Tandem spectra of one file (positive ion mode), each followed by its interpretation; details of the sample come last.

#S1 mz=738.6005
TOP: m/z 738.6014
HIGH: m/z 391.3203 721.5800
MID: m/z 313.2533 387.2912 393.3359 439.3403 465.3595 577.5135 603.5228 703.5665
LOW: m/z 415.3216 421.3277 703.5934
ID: Level 3: DG 44:8 | C47H76O5 | [M+NH4]+. Only the total of carbons and double bonds is known. Retention time: 8.2 min.
Peak assignments: 738.6014 C47H80NO5+ (precursor); 721.5800 C47H77O5+ (NH3 lost); 703.5934 C47H77NO3+•; 703.5665 C47H75O4+ (H2O + NH3 lost); 603.5228 C38H69NO4+•; 465.3595 C28H49O5+; 439.3403 C26H47O5+; 415.3216 C27H43O3+; 393.3359 C25H45O3+; 391.3203 C25H43O3+; 387.2912 C25H39O3+; 313.2533 C22H33O+

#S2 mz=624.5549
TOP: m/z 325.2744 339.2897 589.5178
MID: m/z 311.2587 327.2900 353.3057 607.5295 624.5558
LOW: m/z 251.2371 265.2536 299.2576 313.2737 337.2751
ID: DG 17:1_18:1, C38H70O5, [M+NH4]+; diacylglycerol by its class-specific fragments. Chain lengths come from the fragments; sn-positions and double-bond positions are open. Retention time: 7.9 min.
Peak assignments: 624.5558 C38H74NO5+ (precursor); 607.5295 C38H71O5+ (NH3 lost); 589.5178 C38H69O4+ (H2O + NH3 lost); 353.3057 C22H41O3+; 339.2897 C21H39O3+; 327.2900 C20H39O3+; 325.2744 C20H37O3+; 311.2587 C19H35O3+

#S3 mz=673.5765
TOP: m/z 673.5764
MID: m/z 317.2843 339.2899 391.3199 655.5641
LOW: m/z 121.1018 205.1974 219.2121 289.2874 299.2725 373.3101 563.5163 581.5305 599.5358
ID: Composition C43H77O5+; not identified further. Class: Glycerolipids. Confidence 0.92. Retention time: 8.4 min.
Peak assignments: 673.5764 C43H77O5+ (precursor); 655.5641 C43H75O4+ (H2O lost); 581.5305 C40H69O2+ (C3H8O3 lost); 563.5163 C40H67O+ (C3H10O4 lost); 391.3199 C25H43O3+; 373.3101 C25H41O2+; 339.2899 C21H39O3+; 317.2843 C22H37O+; 299.2725 C22H35+

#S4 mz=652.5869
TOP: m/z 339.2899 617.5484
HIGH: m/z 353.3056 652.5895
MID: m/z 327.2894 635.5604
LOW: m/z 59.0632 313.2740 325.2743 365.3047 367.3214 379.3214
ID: [M+NH4]+ of DG 18:1_19:1, C40H74O5 (rule-based lipid annotation). Double-bond positions are not determined. Retention time: 8.4 min.
Peak assignments: 652.5895 C40H78NO5+ (precursor); 635.5604 C40H75O5+ (NH3 lost); 617.5484 C40H73O4+ (H2O + NH3 lost); 367.3214 C23H43O3+; 353.3056 C22H41O3+; 339.2899 C21H39O3+; 327.2894 C20H39O3+

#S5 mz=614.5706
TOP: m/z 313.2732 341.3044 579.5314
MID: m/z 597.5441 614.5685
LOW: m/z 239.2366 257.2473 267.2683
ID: Lipid: DG 16:0_18:0 (C37H72O5, [M+NH4]+). The spectrum gives chain length, not branching or attachment site. Retention time: 8.4 min.
Peak assignments: 614.5685 C37H76NO5+ (precursor); 597.5441 C37H73O5+ (NH3 lost); 341.3044 C21H41O3+; 313.2732 C19H37O3+

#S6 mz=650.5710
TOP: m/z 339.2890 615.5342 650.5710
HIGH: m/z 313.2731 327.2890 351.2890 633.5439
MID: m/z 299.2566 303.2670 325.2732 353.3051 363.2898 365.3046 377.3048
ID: Lipid: DG 37:3 (C40H72O5, [M+NH4]+). Sum composition; the individual chains are not resolved. Retention time: 8.0 min.
Peak assignments: 650.5710 C40H76NO5+ (precursor); 633.5439 C40H73O5+ (NH3 lost); 615.5342 C40H71O4+ (H2O + NH3 lost); 377.3048 C24H41O3+; 365.3046 C23H41O3+; 363.2898 C23H39O3+; 353.3051 C22H41O3+; 351.2890 C22H39O3+; 339.2890 C21H39O3+; 327.2890 C20H39O3+; 325.2732 C20H37O3+; 313.2731 C19H37O3+; 303.2670 C21H35O+

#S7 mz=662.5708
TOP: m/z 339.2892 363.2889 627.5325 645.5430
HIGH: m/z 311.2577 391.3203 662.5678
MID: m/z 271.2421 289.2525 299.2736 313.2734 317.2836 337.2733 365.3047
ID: diacylglycerol; DG 38:4; C41H72O5; [M+NH4]+. Sum composition; the individual chains are not resolved. Retention time: 7.9 min.
Peak assignments: 662.5678 C41H76NO5+ (precursor); 645.5430 C41H73O5+ (NH3 lost); 627.5325 C41H71O4+ (H2O + NH3 lost); 391.3203 C25H43O3+; 365.3047 C23H41O3+; 363.2889 C23H39O3+; 339.2892 C21H39O3+; 337.2733 C21H37O3+; 317.2836 C22H37O+; 313.2734 C19H37O3+; 311.2577 C19H35O3+; 299.2736 C22H35+; 289.2525 C20H33O+; 271.2421 C20H31+

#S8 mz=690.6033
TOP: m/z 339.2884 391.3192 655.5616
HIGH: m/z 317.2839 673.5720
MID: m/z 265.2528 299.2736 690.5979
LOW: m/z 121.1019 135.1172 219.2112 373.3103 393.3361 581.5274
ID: Head-group and chain ions give diacylglycerol: DG 18:1_22:3, C43H76O5, [M+NH4]+. Chain lengths come from the fragments; sn-positions and double-bond positions are open. Retention time: 8.4 min.
Peak assignments: 690.5979 C43H80NO5+ (precursor); 391.3192 C25H43O3+; 339.2884 C21H39O3+; 317.2839 C22H37O+; 299.2736 C22H35+; 265.2528 C18H33O+; 219.2112 C16H27+

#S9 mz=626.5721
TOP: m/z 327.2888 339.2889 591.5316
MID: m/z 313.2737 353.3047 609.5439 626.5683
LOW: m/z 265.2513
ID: Fragments are those of a diacylglycerol. Mass fits DG 17:0_18:1, C38H72O5, as [M+NH4]+. Chain lengths come from the fragments; sn-positions and double-bond positions are open. Retention time: 8.2 min.
Peak assignments: 626.5683 C38H76NO5+ (precursor); 609.5439 C38H73O5+ (NH3 lost); 353.3047 C22H41O3+; 339.2889 C21H39O3+; 327.2888 C20H39O3+; 313.2737 C19H37O3+

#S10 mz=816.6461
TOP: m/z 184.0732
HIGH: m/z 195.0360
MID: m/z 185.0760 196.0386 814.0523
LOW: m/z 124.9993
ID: Level 3: PC 38:1 | C46H90NO8P | [M+H]+. Retention time: 8.1 min.
Peak assignments: 184.0732 C5H15NO4P+

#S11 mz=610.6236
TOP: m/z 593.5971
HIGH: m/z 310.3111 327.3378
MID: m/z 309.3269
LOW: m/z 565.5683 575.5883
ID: Composition C38H80N3O2+; not identified further. This ion alone may not settle the call. Confidence 0.96. Retention time: 8.3 min.
Peak assignments: 593.5971 C38H77N2O2+ (NH3 lost); 327.3378 C20H43N2O+; 310.3111 C20H40NO+; 309.3269 C20H41N2+

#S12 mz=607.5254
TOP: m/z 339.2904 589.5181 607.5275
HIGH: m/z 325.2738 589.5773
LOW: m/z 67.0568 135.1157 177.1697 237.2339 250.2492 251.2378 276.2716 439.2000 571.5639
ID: Ion C38H71O5+, likely [M+H]+ of C38H70O5; structure open. Confidence 0.97. Retention time: 7.8 min.
Peak assignments: 607.5275 C38H71O5+ (precursor); 589.5181 C38H69O4+ (H2O lost); 339.2904 C21H39O3+; 325.2738 C20H37O3+; 251.2378 C17H31O+

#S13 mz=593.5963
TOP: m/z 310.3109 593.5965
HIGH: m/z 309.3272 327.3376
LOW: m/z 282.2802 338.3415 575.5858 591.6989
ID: Composition C38H77N2O2+; not identified further. Class: Fatty Acyls. Confidence 1.00. Retention time: 8.4 min.
Peak assignments: 593.5965 C38H77N2O2+ (precursor); 575.5858 C38H75N2O+ (H2O lost); 327.3376 C20H43N2O+; 310.3109 C20H40NO+; 309.3272 C20H41N2+

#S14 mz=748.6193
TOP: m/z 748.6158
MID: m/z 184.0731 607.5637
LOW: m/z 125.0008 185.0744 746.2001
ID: Level 3: PC O-34:0 | C42H86NO7P | [M+H]+. Only the total of carbons and double bonds is known. Retention time: 7.9 min.
Peak assignments: 748.6158 C42H87NO7P+ (precursor); 607.5637 C39H75O4+ (C3H12NO3P lost); 184.0731 C5H15NO4P+

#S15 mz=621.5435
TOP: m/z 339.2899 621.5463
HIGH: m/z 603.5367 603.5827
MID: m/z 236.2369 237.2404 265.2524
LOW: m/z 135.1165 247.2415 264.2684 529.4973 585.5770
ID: Composition C39H73O5+; not identified further. This ion alone may not settle the call. Confidence 0.92. Retention time: 8.1 min.
Peak assignments: 621.5463 C39H73O5+ (precursor); 603.5367 C39H71O4+ (H2O lost); 529.4973 C36H65O2+ (C3H8O3 lost); 339.2899 C21H39O3+; 265.2524 C18H33O+

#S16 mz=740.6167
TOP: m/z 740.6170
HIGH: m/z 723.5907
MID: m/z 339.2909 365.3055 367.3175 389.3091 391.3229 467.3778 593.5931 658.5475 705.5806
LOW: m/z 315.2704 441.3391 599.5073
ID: Composition C47H82NO5+; not identified further. Class: Glycerolipids. Confidence 0.98. Retention time: 8.3 min.
Peak assignments: 740.6170 C47H82NO5+ (precursor); 723.5907 C47H79O5+ (NH3 lost); 705.5806 C47H77O4+ (H2O + NH3 lost); 599.5073 C39H67O4+ (C8H15NO lost); 593.5931 C42H75N+•; 467.3778 C31H49NO2+•; 441.3391 C29H45O3+; 391.3229 C25H43O3+; 389.3091 C28H39N+•; 365.3055 C23H41O3+; 339.2909 C21H39O3+; 315.2704 C22H35O+

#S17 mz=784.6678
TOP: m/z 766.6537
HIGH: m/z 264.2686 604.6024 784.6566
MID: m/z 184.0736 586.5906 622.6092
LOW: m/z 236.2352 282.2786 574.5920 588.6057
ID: Ion C46H90NO8+, likely [M+H]+ of C46H89NO8; structure open. Confidence 1.00. Retention time: 8.0 min.
Peak assignments: 766.6537 C46H88NO7+ (H2O lost); 604.6024 C40H78NO2+ (C6H12O6 lost); 586.5906 C40H76NO+ (C6H14O7 lost); 264.2686 C18H34N+; 184.0736 C9H12O4+•

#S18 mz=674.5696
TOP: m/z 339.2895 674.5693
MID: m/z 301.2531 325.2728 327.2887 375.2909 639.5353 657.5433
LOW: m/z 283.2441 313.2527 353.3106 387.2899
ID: Level 3: DG 18:1_21:4 | C42H72O5 | [M+NH4]+. Chain lengths come from the fragments; sn-positions and double-bond positions are open. Retention time: 8.0 min.
Peak assignments: 674.5693 C42H76NO5+ (precursor); 657.5433 C42H73O5+ (NH3 lost); 639.5353 C42H71O4+ (H2O + NH3 lost); 375.2909 C24H39O3+; 339.2895 C21H39O3+; 327.2887 C20H39O3+; 325.2728 C20H37O3+; 301.2531 C21H33O+

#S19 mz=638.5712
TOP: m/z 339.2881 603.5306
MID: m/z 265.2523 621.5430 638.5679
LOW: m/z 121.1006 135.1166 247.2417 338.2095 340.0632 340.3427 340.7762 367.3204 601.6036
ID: DG 18:1_18:1, C39H72O5, [M+NH4]+; diacylglycerol by its class-specific fragments. Double-bond positions are not determined. Retention time: 8.0 min.
Peak assignments: 638.5679 C39H76NO5+ (precursor); 621.5430 C39H73O5+ (NH3 lost); 339.2881 C21H39O3+; 265.2523 C18H33O+; 247.2417 C18H31+

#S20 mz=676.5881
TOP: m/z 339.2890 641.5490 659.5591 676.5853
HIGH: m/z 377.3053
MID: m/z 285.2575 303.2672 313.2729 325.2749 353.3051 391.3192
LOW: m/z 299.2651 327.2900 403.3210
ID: DG 18:1_21:3, C42H74O5, [M+NH4]+; diacylglycerol by its class-specific fragments. Retention time: 8.2 min.
Peak assignments: 676.5853 C42H78NO5+ (precursor); 659.5591 C42H75O5+ (NH3 lost); 641.5490 C42H73O4+ (H2O + NH3 lost); 403.3210 C26H43O3+; 391.3192 C25H43O3+; 377.3053 C24H41O3+; 353.3051 C22H41O3+; 339.2890 C21H39O3+; 325.2749 C20H37O3+; 313.2729 C19H37O3+; 303.2672 C21H35O+; 285.2575 C21H33+

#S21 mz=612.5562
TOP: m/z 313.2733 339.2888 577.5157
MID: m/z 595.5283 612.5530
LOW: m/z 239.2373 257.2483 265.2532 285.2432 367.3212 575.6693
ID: Lipid: DG 16:0_18:1 (C37H70O5, [M+NH4]+). Retention time: 7.9 min.
Peak assignments: 612.5530 C37H74NO5+ (precursor); 595.5283 C37H71O5+ (NH3 lost); 339.2888 C21H39O3+; 313.2733 C19H37O3+; 265.2532 C18H33O+

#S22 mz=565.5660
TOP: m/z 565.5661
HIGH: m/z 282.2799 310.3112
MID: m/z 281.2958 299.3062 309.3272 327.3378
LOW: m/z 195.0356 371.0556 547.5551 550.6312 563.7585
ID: Composition C36H73N2O2+; not identified further. Class: Fatty Acyls. Confidence 1.00. Retention time: 8.2 min.
Peak assignments: 565.5661 C36H73N2O2+ (precursor); 547.5551 C36H71N2O+ (H2O lost); 327.3378 C20H43N2O+; 310.3112 C20H40NO+; 309.3272 C20H41N2+; 299.3062 C18H39N2O+; 282.2799 C18H36NO+; 281.2958 C18H37N2+

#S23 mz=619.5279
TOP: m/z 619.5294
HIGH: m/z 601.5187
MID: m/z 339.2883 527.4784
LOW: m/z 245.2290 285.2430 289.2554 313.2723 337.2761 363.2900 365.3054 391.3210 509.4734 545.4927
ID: Ion C39H71O5+, likely [M+H]+ of C39H70O5; structure open. Class: Glycerolipids. Confidence 0.97. Retention time: 7.8 min.
Peak assignments: 619.5294 C39H71O5+ (precursor); 601.5187 C39H69O4+ (H2O lost); 545.4927 C36H65O3+ (C3H6O2 lost); 391.3210 C25H43O3+; 363.2900 C23H39O3+; 339.2883 C21H39O3+; 337.2761 C21H37O3+; 313.2723 C19H37O3+; 285.2430 C17H33O3+

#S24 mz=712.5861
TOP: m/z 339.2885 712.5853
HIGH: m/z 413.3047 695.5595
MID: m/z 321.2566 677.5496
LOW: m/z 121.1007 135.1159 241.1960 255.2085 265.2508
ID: diacylglycerol; DG 18:1_24:6; C45H74O5; [M+NH4]+. Retention time: 7.9 min.
Peak assignments: 712.5853 C45H78NO5+ (precursor); 695.5595 C45H75O5+ (NH3 lost); 677.5496 C45H73O4+ (H2O + NH3 lost); 413.3047 C27H41O3+; 339.2885 C21H39O3+; 321.2566 C24H33+

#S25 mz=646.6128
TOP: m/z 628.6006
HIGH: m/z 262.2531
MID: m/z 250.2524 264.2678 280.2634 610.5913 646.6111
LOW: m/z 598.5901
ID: Ion C42H80NO3+, likely [M+H]+ of C42H79NO3; structure open. Confidence 0.99. Retention time: 8.2 min.
Peak assignments: 646.6111 C42H80NO3+ (precursor); 628.6006 C42H78NO2+ (H2O lost); 610.5913 C42H76NO+ (2 H2O lost); 280.2634 C18H34NO+; 264.2678 C18H34N+; 262.2531 C18H32N+; 250.2524 C17H32N+

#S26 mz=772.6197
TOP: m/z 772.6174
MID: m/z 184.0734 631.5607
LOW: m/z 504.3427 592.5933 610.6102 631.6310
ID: Level 3: PC O-36:2 | C44H86NO7P | [M+H]+. Retention time: 7.9 min.
Peak assignments: 772.6174 C44H87NO7P+ (precursor); 184.0734 C5H15NO4P+

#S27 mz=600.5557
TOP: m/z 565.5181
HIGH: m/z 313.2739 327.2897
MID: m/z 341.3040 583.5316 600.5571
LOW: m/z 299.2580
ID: [M+NH4]+ of DG 16:0_17:0, C36H70O5 (rule-based lipid annotation). The spectrum gives chain length, not branching or attachment site. Retention time: 8.1 min.
Peak assignments: 600.5571 C36H74NO5+ (precursor); 583.5316 C36H71O5+ (NH3 lost); 565.5181 C36H69O4+ (H2O + NH3 lost); 341.3040 C21H41O3+; 327.2897 C20H39O3+; 313.2739 C19H37O3+; 299.2580 C18H35O3+

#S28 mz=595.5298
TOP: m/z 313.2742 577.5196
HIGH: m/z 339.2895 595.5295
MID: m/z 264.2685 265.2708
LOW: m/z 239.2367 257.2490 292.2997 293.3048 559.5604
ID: Best ion formula, uncertain: C37H71O5+. Retention time: 8.0 min.
Peak assignments: 595.5295 C37H71O5+ (precursor); 577.5196 C37H69O4+ (H2O lost); 339.2895 C21H39O3+; 313.2742 C19H37O3+

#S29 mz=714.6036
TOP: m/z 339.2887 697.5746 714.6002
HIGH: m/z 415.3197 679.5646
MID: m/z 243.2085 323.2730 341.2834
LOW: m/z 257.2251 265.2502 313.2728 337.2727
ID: [M+NH4]+ of DG 18:1_24:5, C45H76O5 (rule-based lipid annotation). Double-bond positions are not determined. Retention time: 8.2 min.
Peak assignments: 714.6002 C45H80NO5+ (precursor); 697.5746 C45H77O5+ (NH3 lost); 679.5646 C45H75O4+ (H2O + NH3 lost); 415.3197 C27H43O3+; 341.2834 C24H37O+; 339.2887 C21H39O3+; 323.2730 C24H35+

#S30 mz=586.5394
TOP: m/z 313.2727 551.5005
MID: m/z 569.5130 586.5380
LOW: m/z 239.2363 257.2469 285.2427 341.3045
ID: Lipid: DG 16:0_16:0 (C35H68O5, [M+NH4]+). Retention time: 7.9 min.
Peak assignments: 586.5380 C35H72NO5+ (precursor); 569.5130 C35H69O5+ (NH3 lost); 313.2727 C19H37O3+; 239.2363 C16H31O+

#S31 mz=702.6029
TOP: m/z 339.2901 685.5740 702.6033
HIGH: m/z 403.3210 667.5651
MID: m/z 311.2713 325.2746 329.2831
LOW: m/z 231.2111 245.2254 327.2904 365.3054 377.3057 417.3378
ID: Level 3: DG 18:1_23:4 | C44H76O5 | [M+NH4]+. Chain lengths come from the fragments; sn-positions and double-bond positions are open. Retention time: 8.3 min.
Peak assignments: 702.6033 C44H80NO5+ (precursor); 685.5740 C44H77O5+ (NH3 lost); 667.5651 C44H75O4+ (H2O + NH3 lost); 403.3210 C26H43O3+; 339.2901 C21H39O3+; 329.2831 C23H37O+; 327.2904 C20H39O3+; 325.2746 C20H37O3+; 231.2111 C17H27+

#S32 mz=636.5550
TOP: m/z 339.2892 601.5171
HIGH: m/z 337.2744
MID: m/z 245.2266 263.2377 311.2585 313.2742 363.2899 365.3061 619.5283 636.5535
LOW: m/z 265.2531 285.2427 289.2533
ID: Head-group and chain ions give diacylglycerol: DG 18:1_18:2, C39H70O5, [M+NH4]+. Double-bond positions are not determined. Retention time: 7.9 min.
Peak assignments: 636.5535 C39H74NO5+ (precursor); 619.5283 C39H71O5+ (NH3 lost); 601.5171 C39H69O4+ (H2O + NH3 lost); 365.3061 C23H41O3+; 363.2899 C23H39O3+; 339.2892 C21H39O3+; 337.2744 C21H37O3+; 313.2742 C19H37O3+; 311.2585 C19H35O3+; 263.2377 C18H31O+; 245.2266 C18H29+

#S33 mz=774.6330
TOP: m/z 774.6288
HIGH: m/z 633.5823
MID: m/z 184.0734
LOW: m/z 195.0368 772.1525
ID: [M+H]+ of PC O-36:1, C44H88NO7P (rule-based lipid annotation). Retention time: 8.0 min.
Peak assignments: 633.5823 C41H77O4+ (C3H12NO3P lost); 184.0734 C5H15NO4P+

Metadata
Organism or sample type: Homo sapiens
Strain: Huh-7
Method: positive mode QTOF
Material: cultured liver cells
Study: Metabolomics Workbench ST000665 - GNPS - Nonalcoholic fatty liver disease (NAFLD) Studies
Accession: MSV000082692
